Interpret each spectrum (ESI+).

dict(title=1, prec_mz=541.2638, charge_state="1+", ions=[(294.2159,28),(293.2101,100,"C18H29O3+"),(277.2058,6),(276.2038,21),(275.2011,97,"C18H27O2+"),(257.1905,26,"C18H25O+"),(219.1389,11),(217.1588,10,"C15H21O+"),(201.1292,9),(191.1403,14),(187.1442,10),(179.1083,8),(173.1334,13),(167.1062,17,"C10H15O2+"),(163.1129,14),(159.1176,10),(153.0905,37,"C9H13O2+"),(149.0963,14,"C10H13O+"),(137.0956,19,"C9H13O+"),(135.1162,9,"C10H15+"),(133.1022,6),(127.0402,7),(125.0939,8),(121.1018,14,"C9H13+"),(119.0813,7),(111.0787,8),(109.1010,6,"C8H13+"),(109.0267,6)])
Interpretation: Ion formula C27H41O11+; adduct and structure open. (p = 0.98). Retention time: 294 s.

dict(title=2, prec_mz=331.2021, charge_state="1+", ions=[(287.1471,13),(286.1440,65,"C17H20NO3+ loss of C2H7N"),(202.0585,8),(201.0543,100,"C12H9O3+ loss of C7H18N2"),(201.0220,3),(177.0078,3),(173.0592,6,"C11H9O2+ loss of C8H18N2O"),(172.0464,2),(171.0429,8,"C11H7O2+ loss of C8H20N2O"),(159.0438,3),(151.0948,3),(149.0580,8),(149.0130,2),(143.0477,12),(135.0440,21,"C8H7O2+ loss of C11H20N2O"),(115.0548,7,"C9H7+"),(112.0744,5)])
Interpretation: C19H27N2O3+; most likely C19H26N2O3 as [M+H]+. No structure assigned. (p = 0.99). Retention time: 366 s.

dict(title=3, prec_mz=316.1914, charge_state="1+", ions=[(316.1917,10,"precursor"),(231.1040,4),(213.0896,5),(201.0943,2),(194.1529,10,"C12H20NO+ loss of C7H6O2"),(189.0916,2,"C12H13O2+ loss of C7H13NO"),(187.0760,6,"C12H11O2+ loss of C7H15NO"),(183.0821,2),(173.0983,2),(168.1368,7),(159.0817,5),(155.0861,2),(154.1227,2),(149.0598,12),(136.0479,12),(135.0438,100,"C8H7O2+ loss of C11H19NO"),(112.0754,14,"C6H10NO+"),(105.0324,3),(86.0957,3),(84.0807,2)])
Interpretation: C19H25NO3, [M+H]+: piperettine or an isomer (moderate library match). O=C(CCCCC=Cc1ccc2c(c1)OCO2)N1CCCCC1. Retention time: 400 s.

dict(title=4, prec_mz=328.1910, charge_state="1+", ions=[(328.1878,2,"precursor"),(227.1043,1),(187.0753,1),(167.1310,7),(162.0621,2),(161.0594,20,"C10H9O2+ loss of C10H17NO"),(152.1072,4),(135.0438,2),(132.0531,8),(131.0487,100,"C9H7O+ loss of C11H19NO2"),(130.9991,1),(104.0561,2),(103.0543,28,"C8H7+")])
Interpretation: Ion formula C20H26NO3+; adduct and structure open. Likely class: Benzodioxoles. (p = 1.00). Retention time: 410 s.

dict(title=5, prec_mz=340.1915, charge_state="1+", ions=[(340.1902,24,"precursor"),(227.1010,2),(213.0871,2),(187.0752,2),(180.1343,5),(179.1306,54,"C11H17NO+•"),(178.1214,4),(165.1105,3),(164.1070,29,"C10H14NO+ loss of C11H12O2"),(162.1254,2),(162.0641,5),(161.0590,33,"C10H9O2+ loss of C11H17NO"),(152.1080,2),(151.0968,5),(150.0911,5,"C9H12NO+ loss of C12H14O2"),(139.0951,2),(138.0904,13,"C8H12NO+"),(135.0424,5),(134.0964,2),(132.0523,8),(131.0487,100,"C9H7O+"),(113.0799,3),(112.0757,59,"C6H10NO+"),(103.0535,16,"C8H7+"),(95.0512,2),(86.0973,3),(84.0801,3),(69.0721,3)])
Interpretation: Ion formula C21H26NO3+; adduct and structure open. (p = 0.99). Retention time: 422 s.

dict(title=6, prec_mz=766.5392, charge_state="1+", ions=[(766.5300,7,"precursor"),(763.5901,3),(630.5649,4),(629.5518,13,"C41H73O4+ loss of C2H4NO4P"),(628.5340,3),(627.5283,13),(626.5236,51,"C37H73NO4P+ loss of C6H4O4"),(625.5203,100,"C41H69O4+ loss of C2H8NO4P"),(623.5005,5),(597.4871,7,"C39H65O4+ loss of C4H12NO4P"),(577.5094,3),(576.5073,11),(575.5047,26),(356.2936,4),(342.3066,4),(341.3055,18,"C21H41O3+"),(339.2923,4),(328.2616,4,"C22H34NO+"),(313.2739,4),(239.2388,7),(195.0029,41),(186.0786,7),(185.0771,12),(184.0732,68,"C5H15NO4P+"),(164.0085,8),(120.9675,4),(109.0999,4),(95.0841,4)])
Interpretation: Ion formula C43H77NO8P+; adduct and structure open. Likely class: Glycerophospholipids. (p = 0.99). Retention time: 561 s.

dict(title=7, prec_mz=806.5690, charge_state="1+", ions=[(806.5690,11,"precursor"),(750.5109,2),(749.5109,6,"C43H74O8P+ loss of C3H7N"),(626.5204,2),(625.5166,6),(604.5356,1),(603.5334,3),(185.0765,7),(184.0733,100,"C5H15NO4P+"),(146.9820,7),(125.0003,1),(86.0967,1)])
Interpretation: C46H81NO8P+; most likely C46H80NO8P as [M+H]+. No structure assigned. (p = 0.93). Retention time: 573 s.

dict(title=8, prec_mz=792.5537, charge_state="1+", ions=[(792.5546,1,"precursor"),(790.6158,1),(789.6741,1),(789.6151,3),(788.6051,2),(737.5388,2),(654.5460,1),(653.5386,9),(652.5374,31),(651.5342,70,"C43H71O4+ loss of C2H8NO4P"),(605.5458,2),(604.5399,1),(386.2798,1),(385.2719,2),(354.2776,4),(342.3081,1),(341.3076,4),(267.2682,2),(201.1646,1),(186.0777,10),(185.0762,21),(184.0732,100,"C5H15NO4P+"),(131.0844,2),(125.0007,2),(123.1180,1),(119.0847,1),(117.0701,1),(86.0956,2)])
Interpretation: Ion formula C45H79NO8P+; adduct and structure open. Likely class: Glycerophospholipids. (p = 0.97). Retention time: 598 s.

dict(title=9, prec_mz=804.5490, charge_state="1+", ions=[(804.5500,40,"precursor"),(802.0401,2),(801.6505,2),(750.5070,5),(749.5078,10),(747.4778,5),(746.4785,18),(745.4811,30),(626.5776,3),(626.5192,4),(625.5163,10),(623.4930,5),(622.4860,15),(621.4856,41),(604.5421,2),(603.5337,5),(600.5058,2),(599.5009,10),(489.2381,2),(478.3312,2),(313.2738,3),(185.0765,5),(184.0732,100),(184.0320,2),(164.9931,4),(146.9819,31,"C2H5NaO4P+"),(95.0854,2),(86.0960,3)])
Interpretation: Ion formula C44H80NNaO8P+; adduct and structure open. Likely class: Glycerophospholipids. (p = 0.98). Retention time: 605 s.

dict(title=10, prec_mz=706.5397, charge_state="1+", ions=[(706.5391,9,"precursor"),(704.5872,11),(703.5840,14),(703.4744,2),(703.1326,2),(605.5591,2),(411.3560,1),(185.0769,5),(184.0733,100,"C5H15NO4P+"),(117.0908,1),(86.0970,2)])
Interpretation: Level 3: PC 30:0 | C38H76NO8P | [M+H]+. Retention time: 610 s.

dict(title=11, prec_mz=648.6301, charge_state="1+", ions=[(646.5994,4),(646.4521,2),(645.5982,14),(631.6212,3),(630.6205,10),(612.6069,2),(283.2826,6),(282.2805,22),(266.2744,2),(265.2702,23),(264.2684,100,"C18H34N+"),(253.2717,2),(252.2688,14,"C17H34N+"),(107.0830,2)])
Interpretation: Fragments are those of a ceramide. Mass fits Cer 18:1;O2/24:1, C42H81NO3, as [M+H]+. Retention time: 709 s.

dict(title=12, prec_mz=636.6296, charge_state="1+", ions=[(619.6163,3),(618.6174,8,"C41H80NO2+ loss of H2O"),(354.3691,3),(282.2798,16,"C18H36NO+"),(265.2682,16),(264.2678,100,"C18H34N+"),(252.2658,14),(250.2499,3)])
Interpretation: Cer 18:1;O2/23:0, C41H81NO3, [M+H]+; ceramide by its class-specific fragments. Retention time: 770 s.

dict(title=13, prec_mz=743.6105, charge_state="1+", ions=[(743.6164,100),(603.5338,7),(487.3862,4),(461.3639,7),(439.3829,6),(184.0737,8,"C5H15NO4P+")])
Interpretation: sphingomyelin; SM 37:2;O2; C42H83N2O6P; [M+H]+. Retention time: 781 s.

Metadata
Source given for the study: food metagenome
MS platform: maXis
Preparation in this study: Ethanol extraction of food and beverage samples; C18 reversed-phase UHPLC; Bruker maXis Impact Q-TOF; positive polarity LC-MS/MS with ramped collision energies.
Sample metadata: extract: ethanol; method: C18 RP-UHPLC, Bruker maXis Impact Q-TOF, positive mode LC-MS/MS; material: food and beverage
Data set: Global Foodomics dataset 3500
Tags: food
